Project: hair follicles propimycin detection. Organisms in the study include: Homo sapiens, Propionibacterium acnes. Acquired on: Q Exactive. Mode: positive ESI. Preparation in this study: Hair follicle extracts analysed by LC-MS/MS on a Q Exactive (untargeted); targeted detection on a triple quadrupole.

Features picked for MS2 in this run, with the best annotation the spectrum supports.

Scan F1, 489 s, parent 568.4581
81.0701[0.16] = C6H9+
84.0810[0.06] = C5H10N+
95.0855[0.08] = C7H11+
102.0914[0.33] = C5H12NO+
119.0856[0.07] = C9H11+
123.1168[0.39]
282.2788[0.09] = C18H36NO+
300.2892[0.10] = C18H38NO2+
311.2935[0.49] = C20H39O2+
312.2958[0.10]
312.3262[0.06] = C20H42NO+
368.3524[1.00] = C23H46NO2+
369.3557[0.29]
568.4583[0.52] = precursor
Annotation: Likely formula C33H61NO6 ([M+H]+, ion C33H62NO6+). Class: Fatty Acyls.
Possible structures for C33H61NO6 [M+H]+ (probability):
- CCCCCCCCCCCCCCCCCC(=O)OCCN1C(C)(C)CC(OC(=O)CCC(=O)O)CC1(C)C (in silico): 22%
- something else: 78%

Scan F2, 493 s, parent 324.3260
81.0701[0.38] = C6H9+
83.0857[0.67] = C6H11+
95.0856[0.47] = C7H11+
97.1012[0.65] = C7H13+
109.1012[0.33] = C8H13+
111.1169[0.30] = C8H15+
114.0914[0.22] = C6H12NO+
121.1012[0.27]
135.1169[0.36]
149.1325[0.25]
284.2953[0.21] = C18H38NO+ (loss of C3H4)
289.2888[0.34] = C21H37+ (loss of H2O + NH3)
307.2986[0.36] = C21H39O+ (loss of NH3)
324.3258[1.00] = precursor
Annotation: Composition C21H42NO+; not identified further.

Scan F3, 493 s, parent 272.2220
81.0701[0.64] = C6H9+
83.0857[0.58] = C6H11+
93.0700[0.32] = C7H9+
95.0856[1.00] = C7H11+
97.1012[0.49] = C7H13+
107.0856[0.36] = C8H11+
109.1012[0.93] = C8H13+
121.1012[0.67]
123.1168[0.35]
135.1168[0.63]
149.1327[0.43]
163.1482[0.25] = C12H19+
191.1795[0.52] = C14H23+ (loss of CH7NO3)
209.1901[0.93] = C14H25O+ (loss of CH5NO2)
Annotation: Composition C15H30NO3+; not identified further.

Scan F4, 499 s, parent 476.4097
81.0701[1.00] = C6H9+
93.0700[0.67] = C7H9+
95.0856[0.93] = C7H11+
105.0699[0.39] = C8H9+
107.0855[0.88] = C8H11+
109.1012[0.93] = C8H13+
119.0855[0.41] = C9H11+
121.1012[0.68]
123.1168[0.46]
133.1013[0.35] = C10H13+
135.1168[0.73]
147.1169[0.35] = C11H15+
149.1326[0.37]
161.1326[0.27] = C12H17+
Annotation: Likely formula C30H50O3 ([M+NH4]+, ion C30H54NO3+).

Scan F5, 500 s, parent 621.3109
147.1168[0.10] = C11H15+
215.1432[0.13] = C15H19O+
223.0520[1.00] = C11H12O3P+
224.0553[0.13]
241.0623[0.17] = C11H14O4P+
271.2053[0.20] = C19H27O+
279.1140[0.39] = C15H20O3P+
335.1766[0.15]
397.0602[0.12] = C17H19O7P2+
453.1227[0.29] = C21H27O7P2+
509.1853[0.52] = C25H35O7P2+
510.1886[0.17]
565.2473[0.10] = C29H43O7P2+ (loss of C4H8)
621.3104[0.18] = precursor
Annotation: Likely formula C33H50O7P2 ([M+H]+, ion C33H51O7P2+). Class: Benzene and substituted derivatives.
Possible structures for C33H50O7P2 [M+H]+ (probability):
- CC(C)(C)c1ccc(OP2OCC3(CO2)COP(=O)(Oc2ccc(C(C)(C)C)cc2C(C)(C)C)OC3)c(C(C)(C)C)c1: 30%
- CC(C)(C)c1ccc(OP2(=O)OCC3(CO2)COP(=O)(c2ccc(C(C)(C)C)cc2C(C)(C)C)OC3)c(C(C)(C)C)c1 (in silico): 4%
- something else: 66%

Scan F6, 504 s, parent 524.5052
81.0701[0.04] = C6H9+
95.0856[0.06] = C7H11+
254.2480[0.05] = C16H32NO+
268.2633[0.55] = C17H34NO+
269.2683[0.10]
282.2788[1.00] = C18H36NO+
283.2838[0.21]
286.2737[0.14] = C17H36NO2+
296.2946[0.21] = C19H38NO+
297.3003[0.04]
300.2892[0.25] = C18H38NO2+
301.2927[0.06]
310.3095[0.04]
314.3047[0.04] = C19H40NO2+
Annotation: Composition C33H66NO3+; not identified further.

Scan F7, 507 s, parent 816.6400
83.0857[0.06] = C6H11+
85.1013[0.16] = C6H13+
87.0442[0.11] = C4H7O2+
89.0598[1.00] = C4H9O2+
90.0631[0.04]
97.1013[0.08] = C7H13+
111.1169[0.05] = C8H15+
117.0910[0.10] = C6H13O2+
133.0860[0.62] = C6H13O3+
177.1122[0.22] = C8H17O4+
184.0734[0.28] = C9H12O4+•
341.3420[0.05] = C22H45O2+
447.3473[0.06] = C28H47O4+
816.6400[0.04] = precursor
Annotation: Likely formula C42H86O13 ([M+NH4]+, ion C42H90NO13+). Class: Organooxygen compounds.
Possible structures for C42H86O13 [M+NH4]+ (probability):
- CCCCCCCCCCCCCCCCCCOCCOCCOCCOCCOCCOCCOCCOCCOCCOCCOCCOCCO: 30%
- something else: 70%

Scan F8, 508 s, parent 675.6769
81.0701[0.18] = C6H9+
83.0857[0.28] = C6H11+
95.0855[0.20] = C7H11+
97.1012[0.31] = C7H13+
109.1012[0.15] = C8H13+
111.1168[0.15] = C8H15+
114.0914[0.12] = C6H12NO+
121.1012[0.13]
135.1168[0.16]
149.1326[0.12]
303.3040[0.18] = C22H39+
321.3149[0.28] = C22H41O+
338.3415[1.00] = C22H44NO+
339.3452[0.27]
Annotation: Composition C44H87N2O2+; not identified further. Class: Fatty Acyls.

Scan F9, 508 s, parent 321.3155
81.0700[0.30] = C6H9+
83.0857[0.35] = C6H11+
95.0855[0.37] = C7H11+
97.1012[0.37] = C7H13+
109.1012[0.24] = C8H13+
111.1168[0.17] = C8H15+
121.1011[0.14]
123.1168[0.12]
135.1168[0.16]
137.1324[0.06] = C10H17+
149.1325[0.09]
303.3038[0.23] = C22H39+ (loss of H2O)
304.3080[0.06]
321.3148[1.00] = precursor
Annotation: Composition C22H41O+; not identified further. Class: Fatty Acyls. Possibly formed in the source.

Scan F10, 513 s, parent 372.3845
81.0700[0.13] = C6H9+
83.0856[0.09] = C6H11+
95.0855[0.18] = C7H11+
97.1010[0.09] = C7H13+
109.1024[0.09]
310.3512[0.05]
324.3619[0.17] = C22H46N+ (loss of CH4O2)
325.3712[0.05]
333.1502[0.05]
336.3622[0.14] = C23H46N+ (loss of 2 H2O)
337.3711[0.04]
354.3732[1.00] = C23H48NO+ (loss of H2O)
355.3765[0.27]
372.3839[0.43] = precursor
Annotation: Likely formula C23H49NO2 ([M+H]+, ion C23H50NO2+).

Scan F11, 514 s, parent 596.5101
83.0857[0.05] = C6H11+
85.1013[0.18] = C6H13+
89.0597[1.00]
90.0631[0.05]
97.1012[0.08] = C7H13+
111.1167[0.04] = C8H15+
117.0910[0.05] = C6H13O2+
133.0859[0.59]
134.0893[0.04]
177.1121[0.20]
327.2010[0.10] = C14H31O8+
447.3467[0.06]
579.4842[0.10] = C32H67O8+ (loss of NH3)
580.4862[0.04]
Annotation: Likely formula C32H66O8 ([M+NH4]+, ion C32H70NO8+). Class: Organooxygen compounds.
Possible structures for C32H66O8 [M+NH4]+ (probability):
- CCCCCCCCCCCCCCCCCCOCCOCCOCCOCCOCCOCCOCCO: 51%
- something else: 49%

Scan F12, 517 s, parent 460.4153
81.0700[0.75] = C6H9+
93.0699[0.49] = C7H9+
95.0855[1.00] = C7H11+
105.0699[0.24] = C8H9+
107.0855[0.77] = C8H11+
109.1012[0.79] = C8H13+
119.0855[0.32] = C9H11+
121.1011[0.64]
123.1167[0.41]
133.1011[0.28] = C10H13+
135.1168[0.89]
147.1169[0.31] = C11H15+
149.1326[0.33]
191.1794[0.28] = C14H23+
Annotation: Likely formula C30H50O2 ([M+NH4]+, ion C30H54NO2+). Class: Prenol lipids.
Possible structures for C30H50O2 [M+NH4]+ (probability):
- diepoxysqualene, CC(=CCCC=C(C)CCC=C(C)CCC1OC1(C)C)CCC=C(C)CCC1OC1(C)C: 20%
- CC(=CCCC=C(C)CCC1OC1(C)C)CCC=C(C)CCC=C(C)CCC1OC1(C)C: 3%
- something else: 77%

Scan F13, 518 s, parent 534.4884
81.0700[0.24] = C6H9+
83.0856[0.13] = C6H11+
93.0699[0.11] = C7H9+
95.0855[0.21] = C7H11+
97.1012[0.11] = C7H13+
121.1011[0.23]
135.1168[0.16]
262.2526[0.21] = C18H32N+
263.2404[0.15]
280.2629[1.00] = C18H34NO+
281.2664[0.24]
296.2577[0.23] = C18H34NO2+
298.2733[0.27] = C18H36NO2+
516.4779[0.12] = C34H62NO2+ (loss of H2O)
Annotation: Likely formula C34H63NO3 ([M+H]+, ion C34H64NO3+).

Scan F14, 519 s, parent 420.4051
85.1013[0.47] = C6H13+
86.1052[0.03]
89.0598[1.00]
97.1020[0.03]
107.0715[0.06]
116.0536[0.03]
124.0876[0.04]
133.0859[0.27]
149.0234[0.49]
150.0269[0.11]
151.0966[0.58] = C6H15O4+
172.1165[0.05]
381.3416[0.07]
403.3773[0.12] = C24H51O4+ (loss of NH3)
Annotation: Likely formula C24H50O4 ([M+NH4]+, ion C24H54NO4+).
Possible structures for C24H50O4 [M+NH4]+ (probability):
- 2-[2-(2-octadecoxyethoxy)ethoxy]ethanol, CCCCCCCCCCCCCCCCCCOCCOCCOCCO: 43%
- CC(C)CCCCCCCCCCCCCCCOCCOCCOCCO (in silico): 8%
- something else: 49%

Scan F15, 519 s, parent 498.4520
97.1012[0.08] = C7H13+
125.0965[0.07] = C8H13O+
215.1281[0.17] = C11H19O4+
254.2841[1.00] = C17H36N+
255.2452[0.08]
255.2873[0.23]
271.1900[0.16] = C15H27O4+
272.2946[0.60] = C17H38NO+
273.2979[0.12]
424.3782[0.24] = C26H50NO3+ (loss of C4H10O)
425.3820[0.07]
480.4402[0.15] = C30H58NO3+ (loss of H2O)
481.4421[0.07]
498.4517[0.77] = precursor
Annotation: Composition C30H60NO4+; not identified further.

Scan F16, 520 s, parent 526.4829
81.0701[0.31] = C6H9+
83.0856[0.20] = C6H11+
95.0855[0.37] = C7H11+
109.1012[0.20] = C8H13+
121.1011[0.18]
135.1169[0.21]
236.2414[0.15]
254.2476[0.21] = C16H32NO+
262.2532[0.14] = C18H32N+
282.2784[0.21] = C18H36NO+
300.2888[0.19] = C18H38NO2+
508.4723[1.00] = C32H62NO3+ (loss of H2O)
509.4753[0.45]
526.4854[0.18] = precursor
Annotation: Composition C32H64NO4+; not identified further.

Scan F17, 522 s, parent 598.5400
81.0710[0.46]
83.0866[0.31]
95.0867[0.55]
97.1024[0.26]
109.1027[0.34]
121.1029[0.20]
299.2633[1.00]
311.2576[0.25] = C19H35O3+
327.2892[0.25] = C20H39O3+
339.2896[0.85] = C21H39O3+
340.2934[0.21]
373.2427[0.21]
563.5036[0.91] = C36H67O4+ (loss of H2O + NH3)
564.5067[0.49]
Annotation: Fragments are those of a diacylglycerol. Mass fits DG 33:1, C36H68O5, as [M+NH4]+.

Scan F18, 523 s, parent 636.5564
81.0701[0.59] = C6H9+
83.0856[0.37] = C6H11+
93.0699[0.22] = C7H9+
95.0856[0.62] = C7H11+
97.1012[0.32] = C7H13+
109.1011[0.40] = C8H13+
121.1012[0.42]
123.1168[0.24]
135.1169[0.28]
311.2581[0.78] = C19H35O3+
339.2898[0.60] = C21H39O3+
365.3051[1.00] = C23H41O3+
366.3081[0.31]
601.5182[0.38] = C39H69O4+ (loss of H2O + NH3)
Annotation: diacylglycerol; DG 36:3; C39H70O5; [M+NH4]+.

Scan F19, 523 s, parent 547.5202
81.0700[0.09] = C6H9+
83.0856[0.06] = C6H11+
93.0698[0.04] = C7H9+
95.0855[0.10] = C7H11+
97.1012[0.06] = C7H13+
109.1011[0.07] = C8H13+
121.1012[0.06]
135.1169[0.05]
210.1853[1.00] = C13H24NO+
211.1887[0.14]
227.2120[0.24] = C13H27N2O+
282.2788[0.06] = C18H36NO+
530.4929[0.17] = C35H64NO2+ (loss of NH3)
531.4960[0.05]
Annotation: The ion is best explained as C35H67N2O2+.

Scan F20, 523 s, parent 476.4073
81.0701[0.97] = C6H9+
93.0700[0.36] = C7H9+
95.0856[1.00] = C7H11+
105.0699[0.25] = C8H9+
107.0856[0.56] = C8H11+
109.1013[0.67] = C8H13+
119.0856[0.26] = C9H11+
121.1013[0.37]
135.1168[0.39]
147.1169[0.26] = C11H15+
149.1325[0.26]
250.2530[0.64] = C17H32N+
253.0426[0.30]
365.1704[0.25]
Annotation: Composition C30H54NO3+; not identified further.

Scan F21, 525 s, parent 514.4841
81.0701[0.10] = C6H9+
95.0855[0.17] = C7H11+
228.2322[0.14] = C14H30NO+
236.2374[0.11] = C16H30N+
250.2528[0.33] = C17H32N+
254.2477[0.12] = C16H32NO+
268.2633[0.35] = C17H34NO+
269.2706[0.07]
272.2581[0.10] = C16H34NO2+
286.2737[0.31] = C17H36NO2+
304.2844[0.13] = C17H38NO3+
478.4611[0.13] = C31H60NO2+ (loss of 2 H2O)
496.4724[1.00] = C31H62NO3+ (loss of H2O)
497.4755[0.40]
Annotation: Likely formula C31H63NO4 ([M+H]+, ion C31H64NO4+). Class: Sphingolipids.

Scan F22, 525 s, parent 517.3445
81.0696[0.02]
95.0855[0.02]
251.0466[0.48] = C12H12O4P+
252.0502[0.07]
253.0409[0.02]
307.1086[0.62] = C16H20O4P+
308.1121[0.12]
363.1721[1.00] = C20H28O4P+
364.1755[0.26]
365.1737[0.04]
419.2348[0.34] = C24H36O4P+ (loss of C7H14)
420.2378[0.10]
475.2969[0.07] = C28H44O4P+ (loss of C3H6)
476.3001[0.03]
Annotation: Likely formula C31H49O4P ([M+H]+, ion C31H50O4P+). Class: Organic phosphoric acids and derivatives.
Possible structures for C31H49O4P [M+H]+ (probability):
- CC(C)OP(=O)(Oc1ccc(C(C)(C)C)cc1C(C)(C)C)Oc1ccc(C(C)(C)C)cc1C(C)(C)C (in silico): 14%
- CCCOP(=O)(Oc1ccc(C(C)(C)C)cc1C(C)(C)C)Oc1ccc(C(C)(C)C)cc1C(C)(C)C (in silico): 6%
- something else: 80%

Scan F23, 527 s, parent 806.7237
81.0701[0.57] = C6H9+
83.0857[0.42] = C6H11+
95.0856[0.67] = C7H11+
97.1012[0.27] = C7H13+
109.1012[0.38] = C8H13+
121.1012[0.51]
135.1168[0.38]
507.4413[0.29] = C32H59O4+
521.4557[0.28] = C33H61O4+
535.4720[1.00] = C34H63O4+
536.4756[0.38]
547.4733[0.29] = C35H63O4+
549.4883[0.38] = C35H65O4+
563.5021[0.27] = C36H67O4+
Annotation: [M+NH4]+ of TG 47:2, C50H92O6 (rule-based lipid annotation).

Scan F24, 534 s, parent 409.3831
81.0700[1.00] = C6H9+
95.0855[0.98] = C7H11+
107.0854[0.51] = C8H11+
109.1012[0.90] = C8H13+
121.1011[0.64]
123.1167[0.59]
135.1169[0.44]
137.1325[0.34] = C10H17+
147.1169[0.33] = C11H15+
149.1326[0.45]
161.1325[0.30] = C12H17+
163.1480[0.33] = C12H19+
177.1640[0.29] = C13H21+
409.3829[0.98] = precursor
Annotation: Composition C30H49+; not identified further.

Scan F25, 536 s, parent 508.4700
81.0701[0.10] = C6H9+
82.0652[0.09] = C5H8N+
95.0856[0.15] = C7H11+
109.1012[0.10] = C8H13+
236.2372[0.65] = C16H30N+
237.2404[0.13]
250.2527[0.44] = C17H32N+
251.2560[0.10]
252.2687[0.09] = C17H34N+
254.2478[0.09] = C16H32NO+
262.2526[0.14] = C18H32N+
264.2683[1.00] = C18H34N+
265.2716[0.22]
282.2787[0.10] = C18H36NO+
Annotation: Lipid: Cer 32:2;O2 (C32H61NO3, [M+H]+).

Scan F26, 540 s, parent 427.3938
81.0701[0.83] = C6H9+
95.0856[1.00] = C7H11+
107.0856[0.36] = C8H11+
109.1012[0.75] = C8H13+
111.1169[0.49] = C8H15+
121.1012[0.36]
123.1168[0.55]
135.1168[0.41]
137.1326[0.29] = C10H17+
149.1326[0.44]
163.1482[0.28] = C12H19+
165.0910[0.26]
409.3838[0.24] = C30H49+ (loss of H2O)
427.3935[0.46] = precursor
Annotation: Likely formula C30H50O ([M+H]+, ion C30H51O+). Class: Prenol lipids.
Possible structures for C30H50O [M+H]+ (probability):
- Friedelin, CC1C(=O)CCC2C1(C)CCC1C2(C)CCC2(C)C3CC(C)(C)CCC3(C)CCC12C: 48%
- Germanicol, CC1(C)C=C2C3CCC4C5(C)CCC(O)C(C)(C)C5CCC4(C)C3(C)CCC2(C)CC1: 8%
- CC1C(=O)CCC2C1(C)CCC1(C)C3(C)CCC4(C)CCC(C)(C)CC4C3CCC21C: 5%
- CC1CC(C)(C)CC2C1CCC1(C)C3CCC4(C)C(C)C(=O)CCC4C3(C)CCC21C: 3%
- something else: 36%

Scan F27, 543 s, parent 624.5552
81.0701[0.59] = C6H9+
83.0857[0.40] = C6H11+
95.0855[0.59] = C7H11+
97.1012[0.38] = C7H13+
109.1012[0.36] = C8H13+
121.1012[0.44]
135.1168[0.36]
311.2625[0.42] = C22H33N+•
325.2736[0.93] = C20H37O3+
327.2884[0.29] = C20H39O3+
337.2732[0.34] = C21H37O3+
339.2896[1.00] = C21H39O3+
340.2937[0.29]
589.5212[0.49] = C38H69O4+ (loss of H2O + NH3)
Annotation: Composition C38H74NO5+; not identified further.

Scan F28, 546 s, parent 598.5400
81.0701[0.28] = C6H9+
83.0857[0.26] = C6H11+
85.1013[0.23] = C6H13+
95.0856[0.32] = C7H11+
109.1012[0.20] = C8H13+
121.1012[0.25]
299.2577[0.27] = C18H35O3+
311.2575[0.85] = C19H35O3+
313.2730[0.56] = C19H37O3+
325.2736[0.24] = C20H37O3+
327.2890[1.00] = C20H39O3+
328.2925[0.25]
563.5057[0.45] = C36H67O4+ (loss of H2O + NH3)
564.5090[0.21]
Annotation: Lipid: DG 33:1 (C36H68O5, [M+NH4]+).

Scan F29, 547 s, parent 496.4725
81.0702[0.07] = C6H9+
82.0660[0.05] = C5H8N+
83.0858[0.05] = C6H11+
95.0855[0.10] = C7H11+
236.2376[0.34] = C16H30N+
237.2444[0.07]
238.2530[0.10] = C16H32N+
250.2529[1.00] = C17H32N+
251.2563[0.19]
254.2841[0.06] = C17H36N+
264.2686[0.23] = C18H34N+
268.2631[0.13] = C17H34NO+
478.4606[0.09] = C31H60NO2+ (loss of H2O)
479.4663[0.05]
Annotation: Likely formula C31H61NO3 ([M+H]+, ion C31H62NO3+). Class: Sphingolipids.

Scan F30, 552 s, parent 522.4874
81.0701[0.11] = C6H9+
83.0858[0.09] = C6H11+
95.0855[0.12] = C7H11+
97.1013[0.08] = C7H13+
109.1012[0.10] = C8H13+
121.1012[0.08]
238.2529[0.08] = C16H32N+
250.2529[1.00] = C17H32N+
251.2565[0.21]
262.2527[0.15] = C18H32N+
264.2685[0.59] = C18H34N+
265.2724[0.14]
268.2679[0.13]
504.4788[0.14] = C33H62NO2+ (loss of H2O)
Annotation: [M+H]+ of Cer 33:2;O2, C33H63NO3 (rule-based lipid annotation).

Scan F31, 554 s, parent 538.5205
81.0701[0.02]
85.1013[0.02]
95.0856[0.02]
109.1013[0.01]
254.2478[0.03]
282.2789[1.00] = C18H36NO+
283.2838[0.21]
284.2911[0.01]
296.2945[0.01]
300.2890[0.18] = C18H38NO2+
301.2922[0.04]
310.3098[0.20] = C20H40NO+
311.3153[0.05]
328.3209[0.04]
Annotation: Likely formula C34H67NO3 ([M+H]+, ion C34H68NO3+).
Possible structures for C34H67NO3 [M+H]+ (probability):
- 2-(hexadecanoylamino)ethyl hexadecanoate, CCCCCCCCCCCCCCCC(=O)NCCOC(=O)CCCCCCCCCCCCCCC: 25%
- N-hexadecanoyl-N-(2-hydroxyethyl)hexadecanamide, CCCCCCCCCCCCCCCC(=O)N(CCO)C(=O)CCCCCCCCCCCCCCC: 6%
- something else: 69%

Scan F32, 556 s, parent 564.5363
81.0701[0.03]
83.0857[0.03]
95.0856[0.03]
282.2788[1.00] = C18H36NO+
283.2837[0.21]
300.2891[0.28] = C18H38NO2+
301.2925[0.07]
308.2942[0.35] = C20H38NO+
309.2986[0.09]
310.3097[0.12] = C20H40NO+
311.3156[0.02]
326.3051[0.12] = C20H40NO2+
327.3067[0.03]
328.3200[0.03]
Annotation: Ion formula probably C36H70NO3+.

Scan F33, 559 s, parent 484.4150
81.0701[0.73] = C6H9+
84.0810[0.41] = C5H10N+
93.0700[0.34] = C7H9+
95.0856[0.67] = C7H11+
107.0856[0.52] = C8H11+
109.1013[0.52] = C8H13+
119.0858[0.25] = C9H11+
121.1011[0.29]
123.1168[0.23]
133.1013[0.25] = C10H13+
135.1169[0.42]
150.1297[0.24]
152.1434[0.23] = C10H18N+
484.4158[1.00] = precursor
Annotation: Composition C32H54NO2+; not identified further. Class: Prenol lipids.
